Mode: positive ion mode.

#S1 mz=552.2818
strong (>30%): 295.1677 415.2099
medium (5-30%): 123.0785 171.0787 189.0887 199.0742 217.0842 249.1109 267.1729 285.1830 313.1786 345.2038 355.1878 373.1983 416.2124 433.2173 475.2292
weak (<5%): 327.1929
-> C28H42NO10+; most likely C28H38O10 as [M+NH4]+. No structure assigned. (p = 1.00). Retention time: 4.8 min.
Ranked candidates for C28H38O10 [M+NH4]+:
- 12% C=C1C(OC(C)=O)CC(=O)C(C)(C)C=CC(C)C(=O)C2(OC(C)=O)CC(C)C(OC(C)=O)C2C1OC(C)=O
- 8% CC(=O)OC1C(=O)C(C)=CC23OC2(CC(C)C3OC(C)=O)C(OC(C)=O)C(C)C(OC(C)=O)C2C1C2(C)C
- 80% not listed
Assigned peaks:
- 199.0742 C13H11O2+
- 249.1109 C14H17O4+
- 267.1729 C19H23O+
- 285.1830 C19H25O2+
- 295.1677 C20H23O2+
- 313.1786 C20H25O3+
- 345.2038 C21H29O4+
- 373.1983 C22H29O5+
- 415.2099 C24H31O6+
- 475.2292 C26H35O8+

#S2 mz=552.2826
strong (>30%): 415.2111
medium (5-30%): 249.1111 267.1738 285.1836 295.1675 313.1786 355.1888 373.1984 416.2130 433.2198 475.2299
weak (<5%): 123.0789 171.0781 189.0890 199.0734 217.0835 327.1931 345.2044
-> C28H42NO10+; most likely C28H38O10 as [M+NH4]+. No structure assigned. Class: Prenol lipids. (p = 1.00). Retention time: 4.9 min.
Ranked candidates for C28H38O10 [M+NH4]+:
- 12% C=C1C(OC(C)=O)CC(=O)C(C)(C)C=CC(C)C(=O)C2(OC(C)=O)CC(C)C(OC(C)=O)C2C1OC(C)=O
- 8% CC(=O)OC1C(=O)C(C)=CC23OC2(CC(C)C3OC(C)=O)C(OC(C)=O)C(C)C(OC(C)=O)C2C1C2(C)C
- 80% not listed
Assigned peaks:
- 249.1111 C14H17O4+
- 267.1738 C19H23O+
- 285.1836 C19H25O2+
- 295.1675 C20H23O2+
- 313.1786 C20H25O3+
- 345.2044 C21H29O4+
- 355.1888 C22H27O4+
- 373.1984 C22H29O5+
- 415.2111 C24H31O6+
- 433.2198 C24H33O7+
- 475.2299 C26H35O8+

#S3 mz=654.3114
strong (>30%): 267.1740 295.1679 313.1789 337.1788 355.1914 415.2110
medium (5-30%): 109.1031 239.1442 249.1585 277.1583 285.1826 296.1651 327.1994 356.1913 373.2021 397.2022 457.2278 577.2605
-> Composition C32H48NO13+; not identified further. (p = 1.00). Retention time: 5.9 min.
Assigned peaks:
- 267.1740 C19H23O+
- 277.1583 C20H21O+
- 295.1679 C20H23O2+
- 296.1651 C19H22NO2+
- 313.1789 C20H25O3+
- 327.1994 C14H31O8+
- 337.1788 C22H25O3+
- 355.1914 C25H25NO+•
- 356.1913 C14H30NO9+
- 415.2110 C24H31O6+
- 457.2278 C19H37O12+
- 577.2605 C30H41O11+

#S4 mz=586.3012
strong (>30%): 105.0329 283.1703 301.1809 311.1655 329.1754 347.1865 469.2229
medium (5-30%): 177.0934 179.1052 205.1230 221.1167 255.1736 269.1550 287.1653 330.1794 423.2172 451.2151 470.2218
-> Composition C32H44NO9+; not identified further. (p = 1.00). Retention time: 5.9 min.
Assigned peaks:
- 105.0329 C7H5O+
- 221.1167 C13H17O3+
- 255.1736 C18H23O+
- 287.1653 C21H21N+•
- 301.1809 C22H23N+•
- 311.1655 C23H21N+•
- 329.1754 C20H25O4+
- 347.1865 C23H25NO2+•
- 423.2172 C26H31O5+
- 451.2151 C30H29NO3+•

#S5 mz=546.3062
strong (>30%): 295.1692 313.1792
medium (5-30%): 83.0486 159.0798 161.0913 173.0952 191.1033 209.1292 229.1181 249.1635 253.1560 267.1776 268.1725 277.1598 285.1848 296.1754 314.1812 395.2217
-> C30H44NO8+; most likely C30H40O8 as [M+NH4]+. No structure assigned. Class: Prenol lipids. (p = 0.94). Retention time: 5.7 min.
Assigned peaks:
- 83.0486 C5H7O+
- 159.0798 C11H11O+
- 173.0952 C12H13O+
- 249.1635 C19H21+
- 285.1848 C19H25O2+
- 295.1692 C20H23O2+
- 313.1792 C20H25O3+
- 395.2217 C25H31O4+

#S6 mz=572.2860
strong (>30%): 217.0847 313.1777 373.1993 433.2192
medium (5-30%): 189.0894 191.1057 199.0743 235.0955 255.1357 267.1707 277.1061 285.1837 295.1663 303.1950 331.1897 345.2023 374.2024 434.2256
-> C31H42NO9+; most likely C31H38O9 as [M+NH4]+. No structure assigned. (p = 0.98). Retention time: 4.8 min.
Assigned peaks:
- 191.1057 C12H15O2+
- 199.0743 C13H11O2+
- 217.0847 C13H13O3+
- 235.0955 C13H15O4+
- 277.1061 C15H17O5+
- 285.1837 C19H25O2+
- 303.1950 C19H27O3+
- 313.1777 C20H25O3+
- 331.1897 C20H27O4+
- 373.1993 C22H29O5+
- 433.2192 C24H33O7+

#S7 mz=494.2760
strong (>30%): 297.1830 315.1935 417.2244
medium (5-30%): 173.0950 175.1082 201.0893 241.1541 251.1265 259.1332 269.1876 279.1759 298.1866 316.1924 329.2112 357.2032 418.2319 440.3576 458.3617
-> C26H40NO8+; most likely C26H36O8 as [M+NH4]+. No structure assigned. Class: Prenol lipids. (p = 0.99). Retention time: 5.3 min.
Assigned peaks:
- 173.0950 C12H13O+
- 251.1265 C14H19O4+
- 259.1332 C16H19O3+
- 297.1830 C20H25O2+
- 315.1935 C20H27O3+
- 329.2112 C21H29O3+
- 417.2244 C24H33O6+

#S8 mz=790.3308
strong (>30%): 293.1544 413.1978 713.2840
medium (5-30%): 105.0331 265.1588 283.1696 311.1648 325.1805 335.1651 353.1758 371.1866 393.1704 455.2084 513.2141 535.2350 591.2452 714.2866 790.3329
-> Composition C39H52NO16+; not identified further. (p = 1.00). Retention time: 5.9 min.
Assigned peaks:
- 105.0331 C7H5O+
- 265.1588 C19H21O+
- 283.1696 C19H23O2+
- 311.1648 C20H23O3+
- 325.1805 C21H25O3+
- 353.1758 C25H23NO+•
- 371.1866 C25H25NO2+•
- 393.1704 C24H25O5+
- 413.1978 C27H27NO3+•
- 455.2084 C29H29NO4+•
- 513.2141 C21H37O14+
- 535.2350 C24H39O13+
- 591.2452 C33H37NO9+•
- 713.2840 C33H47NO16+•
- 790.3329 C39H52NO16+ precursor

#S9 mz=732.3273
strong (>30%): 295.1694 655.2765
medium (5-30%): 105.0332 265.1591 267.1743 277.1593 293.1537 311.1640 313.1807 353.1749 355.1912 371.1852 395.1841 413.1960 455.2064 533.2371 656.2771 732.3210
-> [M+NH4]+ of C37H46O14; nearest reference CC(=O)OCC(=O)OC1C2C(OC(=O)c3ccccc3)C(C)CC2(O)C(OC(C)=O)C2(C)C3CC(C)(C)C(=O)C3CC1(OC(C)=O)C2OC(C)=O, or a close isomer. Compound class: Organic acids and derivatives > Carboxylic acids and derivatives. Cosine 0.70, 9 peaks. Retention time: 5.7 min.
Assigned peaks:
- 267.1743 C19H23O+
- 277.1593 C20H21O+
- 295.1694 C20H23O2+
- 313.1807 C23H23N+•
- 355.1912 C22H27O4+
- 533.2371 C28H37O10+
- 655.2765 C35H43O12+
- 732.3210 C37H50NO14+ precursor

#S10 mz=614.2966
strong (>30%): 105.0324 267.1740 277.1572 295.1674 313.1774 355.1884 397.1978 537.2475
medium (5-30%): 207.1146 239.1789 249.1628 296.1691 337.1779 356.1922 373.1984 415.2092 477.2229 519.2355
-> C33H44NO10+; most likely C33H40O10 as [M+NH4]+. No structure assigned. (p = 0.98). Retention time: 5.5 min.
Assigned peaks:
- 105.0324 C7H5O+
- 239.1789 C18H23+
- 249.1628 C19H21+
- 267.1740 C19H23O+
- 277.1572 C20H21O+
- 295.1674 C20H23O2+
- 337.1779 C22H25O3+
- 355.1884 C22H27O4+
- 373.1984 C22H29O5+
- 415.2092 C24H31O6+
- 519.2355 C31H35O7+
- 537.2475 C31H37O8+

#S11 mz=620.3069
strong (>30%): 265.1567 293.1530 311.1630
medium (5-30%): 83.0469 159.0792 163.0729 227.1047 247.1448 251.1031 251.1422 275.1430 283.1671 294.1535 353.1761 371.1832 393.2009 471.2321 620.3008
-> C32H46NO11+; most likely C32H42O11 as [M+NH4]+. No structure assigned. Class: Prenol lipids. (p = 0.94). Retention time: 5.4 min.
Assigned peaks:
- 159.0792 C11H11O+
- 251.1422 C18H19O+
- 275.1430 C20H19O+
- 293.1530 C20H21O2+
- 311.1630 C20H23O3+
- 371.1832 C22H27O5+
- 620.3008 C32H46NO11+ precursor

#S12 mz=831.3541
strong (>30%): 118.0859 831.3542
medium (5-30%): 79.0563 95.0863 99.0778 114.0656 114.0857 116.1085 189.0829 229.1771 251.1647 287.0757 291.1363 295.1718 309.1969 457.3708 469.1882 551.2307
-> Composition C41H55N2O16+; not identified further. Another ion of the same compound would help confirm this. (p = 0.94). Retention time: 5.7 min.
Assigned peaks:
- 118.0859 C5H12NO2+
- 251.1647 C15H23O3+
- 287.0757 C12H15O8+
- 291.1363 C20H19O2+
- 457.3708 C33H47N+•
- 831.3542 C41H55N2O16+ precursor

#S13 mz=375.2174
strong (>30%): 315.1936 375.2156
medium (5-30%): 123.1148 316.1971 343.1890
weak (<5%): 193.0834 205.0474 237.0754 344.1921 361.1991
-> C22H31O5+; most likely C22H30O5 as [M+H]+. No structure assigned. (p = 0.97). Retention time: 5.3 min.
Assigned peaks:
- 237.0754 C12H13O5+
- 315.1936 C20H27O3+
- 343.1890 C21H27O4+
- 375.2156 C22H31O5+ precursor

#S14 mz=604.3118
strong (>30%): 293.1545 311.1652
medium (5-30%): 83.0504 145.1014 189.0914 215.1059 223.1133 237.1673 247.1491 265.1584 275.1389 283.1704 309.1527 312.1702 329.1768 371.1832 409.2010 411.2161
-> Composition C32H46NO10+; not identified further. Class: Prenol lipids. (p = 1.00). Retention time: 5.9 min.
Assigned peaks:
- 145.1014 C11H13+
- 189.0914 C12H13O2+
- 215.1059 C14H15O2+
- 265.1584 C19H21O+
- 309.1527 C13H25O8+
- 311.1652 C23H21N+•
- 329.1768 C23H23NO+•
- 371.1832 C22H27O5+
- 409.2010 C25H29O5+
- 411.2161 C25H31O5+

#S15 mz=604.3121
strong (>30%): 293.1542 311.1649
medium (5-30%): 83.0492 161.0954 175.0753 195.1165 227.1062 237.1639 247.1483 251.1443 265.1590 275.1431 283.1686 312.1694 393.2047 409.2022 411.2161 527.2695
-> C32H46NO10+; most likely C32H42O10 as [M+NH4]+. No structure assigned. Class: Prenol lipids. (p = 0.98). Retention time: 5.9 min.
Assigned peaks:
- 83.0492 C5H7O+
- 161.0954 C11H13O+
- 175.0753 C11H11O2+
- 195.1165 C15H15+
- 227.1062 C15H15O2+
- 237.1639 C18H21+
- 247.1483 C19H19+
- 265.1590 C19H21O+
- 275.1431 C20H19O+
- 283.1686 C19H23O2+
- 293.1542 C20H21O2+
- 311.1649 C20H23O3+
- 393.2047 C25H29O4+
- 411.2161 C25H31O5+

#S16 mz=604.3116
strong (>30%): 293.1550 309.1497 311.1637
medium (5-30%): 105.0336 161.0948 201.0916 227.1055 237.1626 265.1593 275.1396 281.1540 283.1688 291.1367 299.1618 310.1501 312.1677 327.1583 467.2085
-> Composition C32H46NO10+; not identified further. (p = 0.93). Retention time: 5.6 min.
Assigned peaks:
- 105.0336 C7H5O+
- 161.0948 C11H13O+
- 227.1055 C15H15O2+
- 237.1626 C18H21+
- 265.1593 C19H21O+
- 281.1540 C19H21O2+
- 283.1688 C19H23O2+
- 291.1367 C20H19O2+
- 309.1497 C23H19N+•
- 311.1637 C20H23O3+
- 327.1583 C20H23O4+

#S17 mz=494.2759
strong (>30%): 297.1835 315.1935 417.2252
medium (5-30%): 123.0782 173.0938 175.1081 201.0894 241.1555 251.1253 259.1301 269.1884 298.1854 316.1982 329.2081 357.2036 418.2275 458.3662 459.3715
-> C26H40NO8+; most likely C26H36O8 as [M+NH4]+. No structure assigned. Class: Prenol lipids. (p = 0.99). Retention time: 4.8 min.
Assigned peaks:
- 269.1884 C19H25O+
- 297.1835 C20H25O2+
- 315.1935 C20H27O3+
- 357.2036 C22H29O4+
- 417.2252 C24H33O6+

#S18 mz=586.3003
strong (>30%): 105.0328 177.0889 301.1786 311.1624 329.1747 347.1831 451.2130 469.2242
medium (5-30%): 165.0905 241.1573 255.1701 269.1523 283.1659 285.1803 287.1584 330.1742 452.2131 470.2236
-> Composition C32H44NO9+; not identified further. (p = 1.00). Retention time: 5.5 min.
Assigned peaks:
- 105.0328 C7H5O+
- 165.0905 C10H13O2+
- 241.1573 C17H21O+
- 269.1523 C18H21O2+
- 301.1786 C19H25O3+
- 311.1624 C20H23O3+
- 329.1747 C20H25O4+
- 330.1742 C12H28NO9+
- 347.1831 C20H27O5+
- 451.2130 C30H29NO3+•
- 469.2242 C30H31NO4+•

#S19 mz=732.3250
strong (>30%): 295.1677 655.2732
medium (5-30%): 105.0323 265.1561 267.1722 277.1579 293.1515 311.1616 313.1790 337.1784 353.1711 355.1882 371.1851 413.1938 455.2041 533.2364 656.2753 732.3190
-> Level 3: C37H46O14 | [M+NH4]+ | CC(=O)OCC(=O)OC1C2C(OC(=O)c3ccccc3)C(C)CC2(O)C(OC(C)=O)C2(C)C3CC(C)(C)C(=O)C3CC1(OC(C)=O)C2OC(C)=O or isomer. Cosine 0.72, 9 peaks. Retention time: 5.3 min.
Assigned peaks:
- 277.1579 C20H21O+
- 295.1677 C20H23O2+
- 313.1790 C20H25O3+
- 337.1784 C22H25O3+
- 355.1882 C22H27O4+
- 533.2364 C28H37O10+
- 655.2732 C35H43O12+
- 732.3190 C37H50NO14+ precursor

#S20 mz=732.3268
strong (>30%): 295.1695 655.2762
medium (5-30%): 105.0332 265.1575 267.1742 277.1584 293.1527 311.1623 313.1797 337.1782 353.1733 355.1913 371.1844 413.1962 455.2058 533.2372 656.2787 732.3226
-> Composition C37H50NO14+; not identified further. (p = 0.92). Retention time: 5.6 min.
Assigned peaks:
- 105.0332 C7H5O+
- 265.1575 C19H21O+
- 267.1742 C19H23O+
- 277.1584 C20H21O+
- 293.1527 C20H21O2+
- 295.1695 C20H23O2+
- 311.1623 C20H23O3+
- 313.1797 C20H25O3+
- 337.1782 C22H25O3+
- 353.1733 C22H25O4+
- 355.1913 C25H25NO+•
- 371.1844 C22H27O5+
- 413.1962 C24H29O6+
- 455.2058 C26H31O7+
- 533.2372 C28H37O10+
- 655.2762 C35H43O12+
- 732.3226 C37H50NO14+ precursor

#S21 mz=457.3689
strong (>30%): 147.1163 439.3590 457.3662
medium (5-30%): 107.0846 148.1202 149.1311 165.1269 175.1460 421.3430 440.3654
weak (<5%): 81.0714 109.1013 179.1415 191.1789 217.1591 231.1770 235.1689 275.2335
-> Composition C30H49O3+; not identified further. (p = 1.00). Retention time: 5.8 min.
Assigned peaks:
- 107.0846 C8H11+
- 109.1013 C8H13+
- 147.1163 C11H15+
- 149.1311 C11H17+
- 165.1269 C11H17O+
- 235.1689 C15H23O2+
- 457.3662 C30H49O3+ precursor

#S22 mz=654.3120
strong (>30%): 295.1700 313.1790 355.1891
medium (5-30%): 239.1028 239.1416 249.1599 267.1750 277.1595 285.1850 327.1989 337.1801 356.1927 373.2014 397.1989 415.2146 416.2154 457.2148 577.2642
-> C32H48NO13+; most likely C32H44O13 as [M+NH4]+. No structure assigned. (p = 0.98). Retention time: 5.7 min.
Assigned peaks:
- 239.1416 C17H19O+
- 285.1850 C19H25O2+
- 295.1700 C20H23O2+
- 313.1790 C20H25O3+
- 327.1989 C24H25N+•
- 337.1801 C22H25O3+
- 355.1891 C22H27O4+
- 373.2014 C22H29O5+
- 397.1989 C24H29O5+
- 415.2146 C17H35O11+
- 577.2642 C30H41O11+

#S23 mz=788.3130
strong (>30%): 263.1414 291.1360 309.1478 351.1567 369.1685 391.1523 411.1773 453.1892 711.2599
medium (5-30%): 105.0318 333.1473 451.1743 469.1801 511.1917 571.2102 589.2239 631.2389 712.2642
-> C39H50NO16+; most likely C39H46O16 as [M+NH4]+. No structure assigned. (p = 0.97). Retention time: 5.3 min.
Assigned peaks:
- 263.1414 C19H19O+
- 291.1360 C20H19O2+
- 309.1478 C20H21O3+
- 333.1473 C22H21O3+
- 351.1567 C22H23O4+
- 369.1685 C22H25O5+
- 391.1523 C24H23O5+
- 411.1773 C24H27O6+
- 451.1743 C26H27O7+
- 453.1892 C26H29O7+
- 469.1801 C18H31NO13+•
- 571.2102 C22H37NO16+•
- 589.2239 C30H37O12+
- 631.2389 C32H39O13+
- 711.2599 C37H43O14+

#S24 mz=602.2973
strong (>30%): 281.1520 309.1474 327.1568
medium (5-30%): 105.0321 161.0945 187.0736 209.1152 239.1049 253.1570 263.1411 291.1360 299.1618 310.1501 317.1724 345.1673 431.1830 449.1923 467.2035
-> C32H44NO10+; most likely C32H40O10 as [M+NH4]+. No structure assigned. (p = 0.99). Retention time: 5.2 min.
Assigned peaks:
- 253.1570 C18H21O+
- 281.1520 C19H21O2+
- 291.1360 C20H19O2+
- 309.1474 C20H21O3+
- 327.1568 C20H23O4+
- 345.1673 C20H25O5+
- 467.2035 C27H31O7+

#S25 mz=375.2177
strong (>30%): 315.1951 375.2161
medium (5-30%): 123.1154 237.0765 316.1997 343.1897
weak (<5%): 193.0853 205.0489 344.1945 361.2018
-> C22H31O5+; most likely C22H30O5 as [M+H]+. No structure assigned. (p = 0.97). Retention time: 5.6 min.
Assigned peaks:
- 193.0853 C11H13O3+
- 205.0489 C11H9O4+
- 315.1951 C20H27O3+
- 343.1897 C21H27O4+
- 375.2161 C22H31O5+ precursor

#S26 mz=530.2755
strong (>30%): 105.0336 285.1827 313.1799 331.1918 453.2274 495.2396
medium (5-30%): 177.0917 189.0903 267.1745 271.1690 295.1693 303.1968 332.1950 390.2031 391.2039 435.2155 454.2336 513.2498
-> Composition C29H40NO8+; not identified further. (p = 0.99). Retention time: 5.8 min.
Assigned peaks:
- 105.0336 C7H5O+
- 189.0903 C12H13O2+
- 267.1745 C19H23O+
- 271.1690 C18H23O2+
- 295.1693 C20H23O2+
- 313.1799 C20H25O3+
- 331.1918 C23H25NO+•
- 390.2031 C22H30O6+•
- 435.2155 C27H31O5+
- 453.2274 C27H33O6+

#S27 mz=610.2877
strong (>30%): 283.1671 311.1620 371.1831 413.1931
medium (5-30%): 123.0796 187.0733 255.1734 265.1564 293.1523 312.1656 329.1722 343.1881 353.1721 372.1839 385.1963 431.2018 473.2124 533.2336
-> C30H44NO12+; most likely C30H40O12 as [M+NH4]+. No structure assigned. Class: Prenol lipids. (p = 1.00). Retention time: 5.1 min.
Ranked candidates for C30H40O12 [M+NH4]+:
- 6% C=C1C(OC(C)=O)C(OC(C)=O)C(=O)C(C)(C)C=CC(C)C(=O)C2(OC(C)=O)CC(C)C(OC(C)=O)C2C1OC(C)=O
- 6% Esulatin B, C=C1C(OC(C)=O)CC(=O)C(C)(C)C=CC(C)C(=O)C2(OC(C)=O)CC(C)(OC(C)=O)C(OC(C)=O)C2C1OC(C)=O
- 88% not listed
Assigned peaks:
- 123.0796 C8H11O+
- 255.1734 C18H23O+
- 293.1523 C20H21O2+
- 311.1620 C20H23O3+
- 343.1881 C21H27O4+
- 371.1831 C22H27O5+
- 413.1931 C24H29O6+

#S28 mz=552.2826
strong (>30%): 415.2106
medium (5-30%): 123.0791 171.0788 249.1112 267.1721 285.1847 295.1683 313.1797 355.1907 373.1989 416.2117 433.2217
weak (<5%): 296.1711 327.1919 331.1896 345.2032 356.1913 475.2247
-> C28H42NO10+; most likely C28H38O10 as [M+NH4]+. No structure assigned. Class: Prenol lipids. (p = 0.99). Retention time: 5.5 min.
Ranked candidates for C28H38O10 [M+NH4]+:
- 12% C=C1C(OC(C)=O)CC(=O)C(C)(C)C=CC(C)C(=O)C2(OC(C)=O)CC(C)C(OC(C)=O)C2C1OC(C)=O
- 8% CC(=O)OC1C(=O)C(C)=CC23OC2(CC(C)C3OC(C)=O)C(OC(C)=O)C(C)C(OC(C)=O)C2C1C2(C)C
- 80% not listed
Assigned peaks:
- 249.1112 C14H17O4+
- 285.1847 C19H25O2+
- 295.1683 C20H23O2+
- 313.1797 C20H25O3+
- 355.1907 C22H27O4+
- 373.1989 C22H29O5+
- 415.2106 C24H31O6+
- 433.2217 C24H33O7+

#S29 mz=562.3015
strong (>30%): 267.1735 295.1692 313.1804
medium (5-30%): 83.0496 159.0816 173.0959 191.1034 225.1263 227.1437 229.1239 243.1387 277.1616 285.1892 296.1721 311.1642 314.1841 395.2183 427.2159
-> C30H44NO9+; most likely C30H40O9 as [M+NH4]+. No structure assigned. Class: Prenol lipids. (p = 0.96). Retention time: 5.7 min.
Assigned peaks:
- 83.0496 C5H7O+
- 173.0959 C12H13O+
- 225.1263 C16H17O+
- 267.1735 C19H23O+
- 295.1692 C20H23O2+
- 311.1642 C20H23O3+
- 313.1804 C20H25O3+

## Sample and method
Organism or sample type: Euphorbia segetalis
Mass spectrometer: Maxis II q-TOF
Preparation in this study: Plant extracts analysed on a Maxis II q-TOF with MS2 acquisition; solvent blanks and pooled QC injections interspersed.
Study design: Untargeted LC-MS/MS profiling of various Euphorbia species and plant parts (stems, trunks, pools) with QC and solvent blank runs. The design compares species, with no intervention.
Data set: Various plant parts
MassIVE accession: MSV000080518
